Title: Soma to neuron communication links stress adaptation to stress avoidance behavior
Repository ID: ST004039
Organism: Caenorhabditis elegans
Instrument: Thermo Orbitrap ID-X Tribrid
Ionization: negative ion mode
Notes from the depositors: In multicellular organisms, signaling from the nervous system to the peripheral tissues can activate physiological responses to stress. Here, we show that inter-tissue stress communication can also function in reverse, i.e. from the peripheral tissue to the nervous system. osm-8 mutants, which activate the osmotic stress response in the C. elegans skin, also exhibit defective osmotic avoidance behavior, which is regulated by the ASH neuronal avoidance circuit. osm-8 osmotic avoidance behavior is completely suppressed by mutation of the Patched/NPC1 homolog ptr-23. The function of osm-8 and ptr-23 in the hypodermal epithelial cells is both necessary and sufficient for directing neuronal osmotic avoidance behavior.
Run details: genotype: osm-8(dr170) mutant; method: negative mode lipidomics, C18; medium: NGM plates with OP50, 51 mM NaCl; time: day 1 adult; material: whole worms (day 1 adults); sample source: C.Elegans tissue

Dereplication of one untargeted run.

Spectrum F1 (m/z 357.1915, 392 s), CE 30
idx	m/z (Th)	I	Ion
1	59.0138	999	C2H3O2-
2	87.0088	330	C3H3O3-
3	143.0720	263	C7H11O3-
4	344.8631	264
5	357.1901	336	precursor
The ion is C18H29O7-. Estimated probability 0.91.

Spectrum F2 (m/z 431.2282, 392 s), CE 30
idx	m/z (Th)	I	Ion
1	59.0138	999	C2H3O2-
2	67.0136	153
3	87.0088	320	C3H3O3-
4	113.0602	229	C6H9O2-
5	304.6900	187
6	352.3759	198
The ion is C21H35O9-. Estimated probability 0.97.

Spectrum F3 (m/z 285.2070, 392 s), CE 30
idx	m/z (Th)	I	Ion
1	59.0139	644	C2H3O2-
2	87.0085	411	C3H3O3-
3	121.0289	303	C7H5O2-
4	259.1285	214
5	267.1960	255	C16H27O3- loss of H2O
6	285.2079	999	precursor
The ion is C16H29O4-. Estimated probability 1.00.

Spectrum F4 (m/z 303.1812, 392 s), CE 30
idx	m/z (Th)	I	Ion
1	59.0137	999	C2H3O2-
2	87.0087	504	C3H3O3-
3	113.0597	238
4	127.0396	210	C6H7O3-
5	185.0822	217	C9H13O4-
6	268.7311	237
The ion is C15H27O6-. Estimated probability 0.98.

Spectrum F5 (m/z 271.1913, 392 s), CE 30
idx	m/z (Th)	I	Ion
1	59.0139	510	C2H3O2-
2	87.0088	435	C3H3O3-
3	144.0161	276
4	183.1021	312	C10H15O3- loss of C5H12O
5	227.1295	316	C12H19O4- loss of C3H8
6	271.1922	999	precursor
The ion is C15H27O4-. Estimated probability 0.99.

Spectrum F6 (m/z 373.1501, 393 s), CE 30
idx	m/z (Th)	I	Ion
1	52.0246	167
2	54.9881	163
3	57.0345	243	C3H5O-
4	59.0138	999	C2H3O2-
5	87.0085	240	C3H3O3-
6	143.0703	165
The ion is C17H25O9-. Estimated probability 0.96.

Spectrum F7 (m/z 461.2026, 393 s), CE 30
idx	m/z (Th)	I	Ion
1	57.0346	206	C3H5O-
2	59.0138	999	C2H3O2-
3	87.0090	198	C3H3O3-
4	97.0659	225	C6H9O-
5	113.0605	230	C6H9O2-
6	141.9995	144
7	199.9797	153
8	202.9197	143
9	347.8176	157
10	410.1818	142
The ion is C21H33O11-. Estimated probability 0.99.

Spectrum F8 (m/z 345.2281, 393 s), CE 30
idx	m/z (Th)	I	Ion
1	57.0344	174	C3H5O-
2	59.0139	999	C2H3O2-
3	87.0089	237	C3H3O3-
4	123.0480	171
5	143.0734	168
6	288.8722	140
7	336.9801	145
The ion is C18H33O6-. Estimated probability 0.97.
